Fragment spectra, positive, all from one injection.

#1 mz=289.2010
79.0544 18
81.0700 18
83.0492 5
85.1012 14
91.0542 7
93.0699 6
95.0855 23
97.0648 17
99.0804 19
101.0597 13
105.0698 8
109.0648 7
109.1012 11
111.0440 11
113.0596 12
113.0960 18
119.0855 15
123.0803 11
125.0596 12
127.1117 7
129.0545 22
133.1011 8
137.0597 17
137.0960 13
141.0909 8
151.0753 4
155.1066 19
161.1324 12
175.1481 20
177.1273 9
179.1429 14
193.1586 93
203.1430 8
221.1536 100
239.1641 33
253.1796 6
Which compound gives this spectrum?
Ion C15H29O5+, likely [M+H]+ of C15H28O5; structure open. Estimated probability 1.00. Observed at 7.1 min.
Fragment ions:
  253.1796 C15H25O3+ (loss of 2 H2O)
  239.1641 C14H23O3+ (loss of CH6O2)
  221.1536 C14H21O2+ (loss of CH8O3)
  203.1430 C14H19O+ (loss of CH10O4)
  193.1586 C13H21O+ (loss of C2H8O4)
  179.1429 C12H19O+ (loss of C3H10O4)
  177.1273 C12H17O+ (loss of C3H12O4)
  175.1481 C13H19+ (loss of C2H10O5)
  161.1324 C12H17+ (loss of C3H12O5)
  155.1066 C9H15O2+ (loss of C6H14O3)
  151.0753 C9H11O2+ (loss of C6H18O3)
  141.0909 C8H13O2+ (loss of C7H16O3)
  137.0960 C9H13O+ (loss of C6H16O4)
  137.0597 C8H9O2+ (loss of C7H20O3)
  133.1011 C10H13+ (loss of C5H16O5)
  129.0545 C6H9O3+ (loss of C9H20O2)
  127.1117 C8H15O+ (loss of C7H14O4)
  125.0596 C7H9O2+ (loss of C8H20O3)
  123.0803 C8H11O+ (loss of C7H18O4)
  119.0855 C9H11+ (loss of C6H18O5)
  113.0960 C7H13O+ (loss of C8H16O4)
  113.0596 C6H9O2+ (loss of C9H20O3)
  111.0440 C6H7O2+ (loss of C9H22O3)
  109.1012 C8H13+ (loss of C7H16O5)
  109.0648 C7H9O+ (loss of C8H20O4)
  105.0698 C8H9+ (loss of C7H20O5)
  101.0597 C5H9O2+ (loss of C10H20O3)
  99.0804 C6H11O+ (loss of C9H18O4)
  97.0648 C6H9O+ (loss of C9H20O4)
  95.0855 C7H11+ (loss of C8H18O5)
  93.0699 C7H9+ (loss of C8H20O5)
  91.0542 C7H7+ (loss of C8H22O5)
  85.1012 C6H13+
  83.0492 C5H7O+
  81.0700 C6H9+
  79.0544 C6H7+

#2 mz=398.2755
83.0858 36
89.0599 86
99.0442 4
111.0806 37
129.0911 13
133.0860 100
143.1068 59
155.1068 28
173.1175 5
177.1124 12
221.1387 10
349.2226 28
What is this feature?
Ion C18H40NO8+, likely [M+NH4]+ of C18H36O8; structure open. Estimated probability 0.99. Observed at 6.9 min.
Fragment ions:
  349.2226 C17H33O7+ (loss of CH7NO)
  221.1387 C10H21O5+ (loss of C8H19NO3)
  177.1124 C8H17O4+
  173.1175 C9H17O3+
  155.1068 C9H15O2+
  143.1068 C8H15O2+
  133.0860 C6H13O3+
  129.0911 C7H13O2+
  111.0806 C7H11O+
  99.0442 C5H7O2+
  89.0599 C4H9O2+
  83.0858 C6H11+

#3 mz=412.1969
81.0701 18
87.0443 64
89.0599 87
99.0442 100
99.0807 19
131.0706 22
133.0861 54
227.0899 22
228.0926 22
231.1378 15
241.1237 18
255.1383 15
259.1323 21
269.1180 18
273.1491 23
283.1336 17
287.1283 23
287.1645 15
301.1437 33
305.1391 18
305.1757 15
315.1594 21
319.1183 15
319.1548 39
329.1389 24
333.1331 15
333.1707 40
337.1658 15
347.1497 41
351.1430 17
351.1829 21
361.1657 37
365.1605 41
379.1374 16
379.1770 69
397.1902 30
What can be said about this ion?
Ion C20H30NO8+, likely [M+NH4]+ of C20H26O8; structure open. Estimated probability 0.94. Observed at 6.8 min.
Fragment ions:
  365.1605 C19H25O7+ (loss of CH5NO)
  347.1497 C19H23O6+ (loss of CH7NO2)
  337.1658 C18H25O6+ (loss of C2H5NO2)
  333.1707 C19H25O5+ (loss of CH5NO3)
  333.1331 C18H21O6+ (loss of C2H9NO2)
  329.1389 C19H21O5+ (loss of CH9NO3)
  319.1548 C18H23O5+ (loss of C2H7NO3)
  319.1183 C17H19O6+ (loss of C3H11NO2)
  315.1594 C19H23O4+ (loss of CH7NO4)
  305.1757 C18H25O4+ (loss of C2H5NO4)
  305.1391 C17H21O5+ (loss of C3H9NO3)
  301.1437 C18H21O4+ (loss of C2H9NO4)
  287.1645 C18H23O3+ (loss of C2H7NO5)
  287.1283 C17H19O4+ (loss of C3H11NO4)
  283.1336 C18H19O3+ (loss of C2H11NO5)
  273.1491 C17H21O3+ (loss of C3H9NO5)
  269.1180 C17H17O3+ (loss of C3H13NO5)
  259.1323 C16H19O3+ (loss of C4H11NO5)
  255.1383 C17H19O2+ (loss of C3H11NO6)
  231.1378 C15H19O2+ (loss of C5H11NO6)
  133.0861 C6H13O3+
  131.0706 C6H11O3+
  99.0807 C6H11O+
  99.0442 C5H7O2+
  89.0599 C4H9O2+
  87.0443 C4H7O2+
  81.0701 C6H9+

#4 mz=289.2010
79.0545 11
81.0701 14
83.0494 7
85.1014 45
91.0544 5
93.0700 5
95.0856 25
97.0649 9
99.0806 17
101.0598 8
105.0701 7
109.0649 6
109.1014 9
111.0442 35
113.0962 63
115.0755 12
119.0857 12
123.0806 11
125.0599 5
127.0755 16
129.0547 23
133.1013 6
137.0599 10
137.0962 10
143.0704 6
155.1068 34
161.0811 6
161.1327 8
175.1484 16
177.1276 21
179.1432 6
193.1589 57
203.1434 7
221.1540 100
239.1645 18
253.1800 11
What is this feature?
Ion C15H29O5+, likely [M+H]+ of C15H28O5; structure open. Estimated probability 1.00. Observed at 7.3 min.
Fragment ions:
  253.1800 C15H25O3+ (loss of 2 H2O)
  239.1645 C14H23O3+ (loss of CH6O2)
  221.1540 C14H21O2+ (loss of CH8O3)
  203.1434 C14H19O+ (loss of CH10O4)
  193.1589 C13H21O+ (loss of C2H8O4)
  179.1432 C12H19O+ (loss of C3H10O4)
  177.1276 C12H17O+ (loss of C3H12O4)
  175.1484 C13H19+ (loss of C2H10O5)
  161.1327 C12H17+ (loss of C3H12O5)
  161.0811 C7H13O4+ (loss of C8H16O)
  155.1068 C9H15O2+ (loss of C6H14O3)
  143.0704 C7H11O3+ (loss of C8H18O2)
  137.0962 C9H13O+ (loss of C6H16O4)
  137.0599 C8H9O2+ (loss of C7H20O3)
  133.1013 C10H13+ (loss of C5H16O5)
  129.0547 C6H9O3+ (loss of C9H20O2)
  127.0755 C7H11O2+ (loss of C8H18O3)
  125.0599 C7H9O2+ (loss of C8H20O3)
  123.0806 C8H11O+ (loss of C7H18O4)
  119.0857 C9H11+ (loss of C6H18O5)
  115.0755 C6H11O2+ (loss of C9H18O3)
  113.0962 C7H13O+ (loss of C8H16O4)
  111.0442 C6H7O2+ (loss of C9H22O3)
  109.1014 C8H13+ (loss of C7H16O5)
  109.0649 C7H9O+ (loss of C8H20O4)
  105.0701 C8H9+ (loss of C7H20O5)
  101.0598 C5H9O2+ (loss of C10H20O3)
  99.0806 C6H11O+ (loss of C9H18O4)
  97.0649 C6H9O+ (loss of C9H20O4)
  95.0856 C7H11+ (loss of C8H18O5)
  93.0700 C7H9+ (loss of C8H20O5)
  91.0544 C7H7+ (loss of C8H22O5)
  85.1014 C6H13+
  83.0494 C5H7O+
  81.0701 C6H9+
  79.0545 C6H7+

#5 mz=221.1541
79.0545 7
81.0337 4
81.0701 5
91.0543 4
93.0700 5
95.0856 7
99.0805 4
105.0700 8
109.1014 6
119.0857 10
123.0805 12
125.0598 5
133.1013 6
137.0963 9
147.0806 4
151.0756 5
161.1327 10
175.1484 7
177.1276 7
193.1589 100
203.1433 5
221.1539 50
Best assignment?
Ion formula C14H21O2+; adduct and structure open. Estimated probability 1.00. Observed at 7.2 min.
Fragment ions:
  221.1539 C14H21O2+ (precursor)
  203.1433 C14H19O+ (loss of H2O)
  193.1589 C13H21O+ (loss of CO)
  177.1276 C12H17O+ (loss of C2H4O)
  175.1484 C13H19+ (loss of CH2O2)
  161.1327 C12H17+ (loss of C2H4O2)
  151.0756 C9H11O2+ (loss of C5H10)
  147.0806 C10H11O+ (loss of C4H10O)
  137.0963 C9H13O+ (loss of C5H8O)
  133.1013 C10H13+ (loss of C4H8O2)
  125.0598 C7H9O2+ (loss of C7H12)
  123.0805 C8H11O+ (loss of C6H10O)
  119.0857 C9H11+ (loss of C5H10O2)
  109.1014 C8H13+ (loss of C6H8O2)
  105.0700 C8H9+ (loss of C6H12O2)
  99.0805 C6H11O+ (loss of C8H10O)
  95.0856 C7H11+ (loss of C7H10O2)
  93.0700 C7H9+ (loss of C7H12O2)
  91.0543 C7H7+ (loss of C7H14O2)
  81.0701 C6H9+ (loss of C8H12O2)
  81.0337 C5H5O+ (loss of C9H16O)
  79.0545 C6H7+ (loss of C8H14O2)

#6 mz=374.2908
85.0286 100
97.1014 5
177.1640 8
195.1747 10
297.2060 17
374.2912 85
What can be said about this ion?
acylcarnitine; CAR 13:0;O; C20H39NO5; [M+H]+. Observed at 6.9 min.
Fragment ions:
  374.2912 C20H40NO5+ (precursor)
  297.2060 C17H29O4+ (loss of C3H11NO)
  195.1747 C13H23O+ (loss of C7H17NO4)
  177.1640 C13H21+ (loss of C7H19NO5)
  97.1014 C7H13+
  85.0286 C4H5O2+

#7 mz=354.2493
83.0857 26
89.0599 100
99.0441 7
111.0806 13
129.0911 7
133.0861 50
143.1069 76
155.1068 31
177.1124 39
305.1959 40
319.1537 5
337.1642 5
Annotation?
Ion C16H36NO7+, likely [M+NH4]+ of C16H32O7; structure open. Estimated probability 1.00. Observed at 7.0 min.
Fragment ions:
  305.1959 C15H29O6+ (loss of CH7NO)
  177.1124 C8H17O4+ (loss of C8H19NO3)
  155.1068 C9H15O2+ (loss of C7H21NO5)
  143.1069 C8H15O2+
  133.0861 C6H13O3+
  129.0911 C7H13O2+
  111.0806 C7H11O+
  99.0441 C5H7O2+
  89.0599 C4H9O2+
  83.0857 C6H11+

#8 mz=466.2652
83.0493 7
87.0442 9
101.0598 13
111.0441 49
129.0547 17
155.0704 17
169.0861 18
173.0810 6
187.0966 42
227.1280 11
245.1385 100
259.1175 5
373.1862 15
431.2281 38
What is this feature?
Ion C21H40NO10+, likely [M+NH4]+ of C21H36O10; structure open. Estimated probability 0.95. Observed at 7.2 min.
Fragment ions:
  431.2281 C21H35O9+ (loss of H2O + NH3)
  373.1862 C18H29O8+ (loss of C3H11NO2)
  259.1175 C12H19O6+
  245.1385 C12H21O5+
  227.1280 C12H19O4+
  187.0966 C9H15O4+
  173.0810 C8H13O4+
  169.0861 C9H13O3+
  155.0704 C8H11O3+
  129.0547 C6H9O3+
  111.0441 C6H7O2+
  101.0598 C5H9O2+
  87.0442 C4H7O2+
  83.0493 C5H7O+

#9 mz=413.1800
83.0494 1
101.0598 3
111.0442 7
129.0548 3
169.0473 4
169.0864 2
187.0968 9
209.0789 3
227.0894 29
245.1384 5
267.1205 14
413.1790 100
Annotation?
Ion C18H30NaO9+, likely [M+Na]+ of C18H30O9; structure open. Estimated probability 0.98. Observed at 6.7 min.
Fragment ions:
  413.1790 C18H30NaO9+ (precursor)
  267.1205 C12H20NaO5+ (loss of C6H10O4)
  245.1384 C12H21O5+ (loss of C6H9NaO4)
  227.0894 C9H16NaO5+ (loss of C9H14O4)
  209.0789 C9H14NaO4+
  187.0968 C9H15O4+
  169.0864 C9H13O3+
  169.0473 C6H10NaO4+
  129.0548 C6H9O3+
  111.0442 C6H7O2+
  101.0598 C5H9O2+
  83.0494 C5H7O+

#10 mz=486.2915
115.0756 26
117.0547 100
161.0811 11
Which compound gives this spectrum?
Ion C21H44NO11+, likely [M+NH4]+ of C21H40O11; structure open. Class: Carboxylic acids and derivatives. Estimated probability 0.96. Observed at 6.9 min.
Fragment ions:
  161.0811 C7H13O4+
  117.0547 C5H9O3+
  115.0756 C6H11O2+
Chance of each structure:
  C=COCCOCCOCCOCCOCCOCCOCCOCCOCC(=O)OC as [M+NH4]+ (50%)
  COC(=O)COCCOCCOCCOCCOCCOCCOCCOCCOCCN as [M+H]+ (5%)
  something else (45%)

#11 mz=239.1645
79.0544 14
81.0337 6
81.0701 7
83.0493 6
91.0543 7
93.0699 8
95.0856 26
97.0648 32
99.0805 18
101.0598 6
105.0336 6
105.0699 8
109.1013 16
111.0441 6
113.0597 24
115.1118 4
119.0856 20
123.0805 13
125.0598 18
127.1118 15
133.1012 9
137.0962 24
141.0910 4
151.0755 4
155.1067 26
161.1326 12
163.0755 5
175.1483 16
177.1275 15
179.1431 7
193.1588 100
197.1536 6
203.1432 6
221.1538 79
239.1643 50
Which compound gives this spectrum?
Ion formula C14H23O3+; adduct and structure open. Estimated probability 1.00. Observed at 7.1 min.
Fragment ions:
  239.1643 C14H23O3+ (precursor)
  221.1538 C14H21O2+ (loss of H2O)
  203.1432 C14H19O+ (loss of 2 H2O)
  197.1536 C12H21O2+ (loss of C2H2O)
  193.1588 C13H21O+ (loss of CH2O2)
  179.1431 C12H19O+ (loss of C2H4O2)
  177.1275 C12H17O+ (loss of C2H6O2)
  175.1483 C13H19+ (loss of CH2O2 + H2O)
  161.1326 C12H17+ (loss of C2H6O3)
  155.1067 C9H15O2+ (loss of C5H8O)
  151.0755 C9H11O2+ (loss of C5H12O)
  141.0910 C8H13O2+ (loss of C6H10O)
  137.0962 C9H13O+ (loss of C5H10O2)
  133.1012 C10H13+ (loss of C4H10O3)
  127.1118 C8H15O+ (loss of C6H8O2)
  125.0598 C7H9O2+ (loss of C7H14O)
  123.0805 C8H11O+ (loss of C6H12O2)
  119.0856 C9H11+ (loss of C5H12O3)
  115.1118 C7H15O+ (loss of C7H8O2)
  113.0597 C6H9O2+ (loss of C8H14O)
  111.0441 C6H7O2+ (loss of C8H16O)
  109.1013 C8H13+ (loss of C6H10O3)
  105.0699 C8H9+ (loss of C6H14O3)
  105.0336 C7H5O+ (loss of C7H18O2)
  101.0598 C5H9O2+ (loss of C9H14O)
  99.0805 C6H11O+ (loss of C8H12O2)
  97.0648 C6H9O+ (loss of C8H14O2)
  95.0856 C7H11+ (loss of C7H12O3)
  93.0699 C7H9+ (loss of C7H14O3)
  91.0543 C7H7+ (loss of C7H16O3)
  83.0493 C5H7O+ (loss of C9H16O2)
  81.0701 C6H9+ (loss of C8H14O3)
  81.0337 C5H5O+ (loss of C9H18O2)
  79.0544 C6H7+ (loss of C8H16O3)

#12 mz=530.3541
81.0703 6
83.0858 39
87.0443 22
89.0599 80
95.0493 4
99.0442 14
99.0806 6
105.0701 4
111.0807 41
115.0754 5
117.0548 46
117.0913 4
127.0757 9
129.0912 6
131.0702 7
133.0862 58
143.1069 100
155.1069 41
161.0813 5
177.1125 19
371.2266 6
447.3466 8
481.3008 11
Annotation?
Ion C24H52NO11+, likely [M+NH4]+ of C24H48O11; structure open. Estimated probability 0.96. Observed at 7.2 min.
Fragment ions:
  481.3008 C23H45O10+ (loss of CH7NO)
  177.1125 C8H17O4+
  161.0813 C7H13O4+
  155.1069 C9H15O2+
  143.1069 C8H15O2+
  133.0862 C6H13O3+
  131.0702 C6H11O3+
  129.0912 C7H13O2+
  127.0757 C7H11O2+
  117.0913 C6H13O2+
  117.0548 C5H9O3+
  115.0754 C6H11O2+
  111.0807 C7H11O+
  105.0701 C8H9+
  99.0806 C6H11O+
  99.0442 C5H7O2+
  95.0493 C6H7O+
  89.0599 C4H9O2+
  87.0443 C4H7O2+
  83.0858 C6H11+
  81.0703 C6H9+

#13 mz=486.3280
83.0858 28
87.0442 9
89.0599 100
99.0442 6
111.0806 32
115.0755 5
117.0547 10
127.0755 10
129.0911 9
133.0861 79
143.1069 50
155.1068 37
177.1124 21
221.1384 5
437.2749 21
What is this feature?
Ion C22H48NO10+, likely [M+NH4]+ of C22H44O10; structure open. Estimated probability 0.99. Observed at 7.1 min.
Fragment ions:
  437.2749 C21H41O9+ (loss of CH7NO)
  221.1384 C10H21O5+
  177.1124 C8H17O4+
  155.1068 C9H15O2+
  143.1069 C8H15O2+
  133.0861 C6H13O3+
  129.0911 C7H13O2+
  127.0755 C7H11O2+
  117.0547 C5H9O3+
  115.0755 C6H11O2+
  111.0806 C7H11O+
  99.0442 C5H7O2+
  89.0599 C4H9O2+
  87.0442 C4H7O2+
  83.0858 C6H11+

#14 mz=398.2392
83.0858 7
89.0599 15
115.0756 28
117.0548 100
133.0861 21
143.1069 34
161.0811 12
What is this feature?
Ion C17H36NO9+, likely [M+NH4]+ of C17H32O9; structure open. Class: Carboxylic acids and derivatives. Estimated probability 0.94. Observed at 6.7 min.
Fragment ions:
  161.0811 C7H13O4+
  143.1069 C8H15O2+
  133.0861 C6H13O3+
  117.0548 C5H9O3+
  115.0756 C6H11O2+
  89.0599 C4H9O2+
  83.0858 C6H11+
Chance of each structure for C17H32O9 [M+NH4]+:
  C=COCCOCCOCCOCCOCCOCCOCC(=O)OC (44%)
  C=COCCOCCOCCOCCOCCOCCOCCC(=O)O (5%)
  CCCC(=O)OCCOCCOCCOCCOCCOCC(=O)OC (3%)
  something else (48%)

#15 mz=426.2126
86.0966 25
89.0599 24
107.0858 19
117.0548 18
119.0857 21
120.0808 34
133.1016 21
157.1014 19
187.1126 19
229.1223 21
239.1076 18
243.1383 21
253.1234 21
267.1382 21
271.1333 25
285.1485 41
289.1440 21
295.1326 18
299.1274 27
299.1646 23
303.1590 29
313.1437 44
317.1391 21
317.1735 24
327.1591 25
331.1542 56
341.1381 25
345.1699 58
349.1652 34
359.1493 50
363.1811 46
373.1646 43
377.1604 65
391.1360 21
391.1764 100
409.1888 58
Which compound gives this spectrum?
Ion formula C21H32NO8+; adduct and structure open. Estimated probability 1.00. Observed at 7.1 min.
Fragment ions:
  391.1764 C21H27O7+ (loss of H2O + NH3)
  377.1604 C20H25O7+ (loss of CH7NO)
  373.1646 C21H25O6+ (loss of 2 H2O + NH3)
  363.1811 C20H27O6+ (loss of CH5NO2)
  359.1493 C20H23O6+ (loss of CH9NO2)
  349.1652 C19H25O6+ (loss of C2H7NO2)
  345.1699 C20H25O5+ (loss of CH7NO3)
  341.1381 C20H21O5+ (loss of CH11NO3)
  331.1542 C19H23O5+ (loss of C2H9NO3)
  327.1591 C20H23O4+ (loss of CH9NO4)
  317.1391 C18H21O5+ (loss of C3H11NO3)
  313.1437 C19H21O4+ (loss of C2H11NO4)
  303.1590 C18H23O4+ (loss of C3H9NO4)
  299.1646 C19H23O3+ (loss of C2H9NO5)
  299.1274 C18H19O4+ (loss of C3H13NO4)
  295.1326 C19H19O3+ (loss of C2H13NO5)
  289.1440 C17H21O4+ (loss of C4H11NO4)
  285.1485 C18H21O3+ (loss of C3H11NO5)
  267.1382 C18H19O2+ (loss of C3H13NO6)
  243.1383 C16H19O2+ (loss of C5H13NO6)
  229.1223 C15H17O2+ (loss of C6H15NO6)
  187.1126 C13H15O+
  157.1014 C12H13+
  133.1016 C10H13+
  119.0857 C9H11+
  117.0548 C5H9O3+
  107.0858 C8H11+
  89.0599 C4H9O2+

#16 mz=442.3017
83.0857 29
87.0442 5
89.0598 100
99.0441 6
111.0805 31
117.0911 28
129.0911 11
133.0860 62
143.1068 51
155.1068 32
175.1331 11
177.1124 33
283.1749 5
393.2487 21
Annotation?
Ion C20H44NO9+, likely [M+NH4]+ of C20H40O9; structure open. Estimated probability 0.98. Observed at 7.0 min.
Fragment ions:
  393.2487 C19H37O8+ (loss of CH7NO)
  283.1749 C12H27O7+ (loss of C8H17NO2)
  177.1124 C8H17O4+
  175.1331 C9H19O3+
  155.1068 C9H15O2+
  143.1068 C8H15O2+
  133.0860 C6H13O3+
  129.0911 C7H13O2+
  117.0911 C6H13O2+
  111.0805 C7H11O+
  99.0441 C5H7O2+
  89.0598 C4H9O2+
  87.0442 C4H7O2+
  83.0857 C6H11+

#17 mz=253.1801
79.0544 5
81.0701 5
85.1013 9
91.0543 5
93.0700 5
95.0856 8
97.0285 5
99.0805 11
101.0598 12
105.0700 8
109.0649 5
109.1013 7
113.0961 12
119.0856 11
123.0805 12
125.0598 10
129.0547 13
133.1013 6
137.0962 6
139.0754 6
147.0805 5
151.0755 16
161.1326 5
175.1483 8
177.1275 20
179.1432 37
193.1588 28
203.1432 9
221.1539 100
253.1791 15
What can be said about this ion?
Ion C15H25O3+, likely [M+H]+ of C15H24O3; structure open. Estimated probability 0.72. Observed at 7.2 min.
Fragment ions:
  253.1791 C15H25O3+ (precursor)
  221.1539 C14H21O2+ (loss of CH4O)
  203.1432 C14H19O+ (loss of CH6O2)
  193.1588 C13H21O+ (loss of C2H4O2)
  179.1432 C12H19O+ (loss of C3H6O2)
  177.1275 C12H17O+ (loss of C3H8O2)
  175.1483 C13H19+ (loss of C2H6O3)
  161.1326 C12H17+ (loss of C3H8O3)
  151.0755 C9H11O2+ (loss of C6H14O)
  139.0754 C8H11O2+ (loss of C7H14O)
  137.0962 C9H13O+ (loss of C6H12O2)
  133.1013 C10H13+ (loss of C5H12O3)
  129.0547 C6H9O3+ (loss of C9H16)
  125.0598 C7H9O2+ (loss of C8H16O)
  123.0805 C8H11O+ (loss of C7H14O2)
  119.0856 C9H11+ (loss of C6H14O3)
  113.0961 C7H13O+ (loss of C8H12O2)
  109.1013 C8H13+ (loss of C7H12O3)
  109.0649 C7H9O+ (loss of C8H16O2)
  105.0700 C8H9+ (loss of C7H16O3)
  101.0598 C5H9O2+ (loss of C10H16O)
  99.0805 C6H11O+ (loss of C9H14O2)
  97.0285 C5H5O2+ (loss of C10H20O)
  95.0856 C7H11+ (loss of C8H14O3)
  93.0700 C7H9+ (loss of C8H16O3)
  91.0543 C7H7+ (loss of C8H18O3)
  85.1013 C6H13+ (loss of C9H12O3)
  81.0701 C6H9+ (loss of C9H16O3)
  79.0544 C6H7+ (loss of C9H18O3)

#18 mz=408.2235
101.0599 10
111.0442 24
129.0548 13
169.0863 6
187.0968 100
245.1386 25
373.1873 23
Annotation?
Ion C18H34NO9+, likely [M+NH4]+ of C18H30O9; structure open. Estimated probability 0.99. Observed at 6.7 min.
Fragment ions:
  373.1873 C18H29O8+ (loss of H2O + NH3)
  245.1386 C12H21O5+ (loss of C6H13NO4)
  187.0968 C9H15O4+
  169.0863 C9H13O3+
  129.0548 C6H9O3+
  111.0442 C6H7O2+
  101.0599 C5H9O2+
Chance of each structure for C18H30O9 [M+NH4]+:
  CC(COC(=O)CCCCC(=O)O)OCC(C)OC(=O)CCCCC(=O)O (19%)
  CC(COCC(C)OC(=O)CCCCC(=O)O)OC(=O)CCCCC(=O)O (in silico) (8%)
  something else (73%)

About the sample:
Source given for the study: environmental samples
Instrument: Q Exactive
Run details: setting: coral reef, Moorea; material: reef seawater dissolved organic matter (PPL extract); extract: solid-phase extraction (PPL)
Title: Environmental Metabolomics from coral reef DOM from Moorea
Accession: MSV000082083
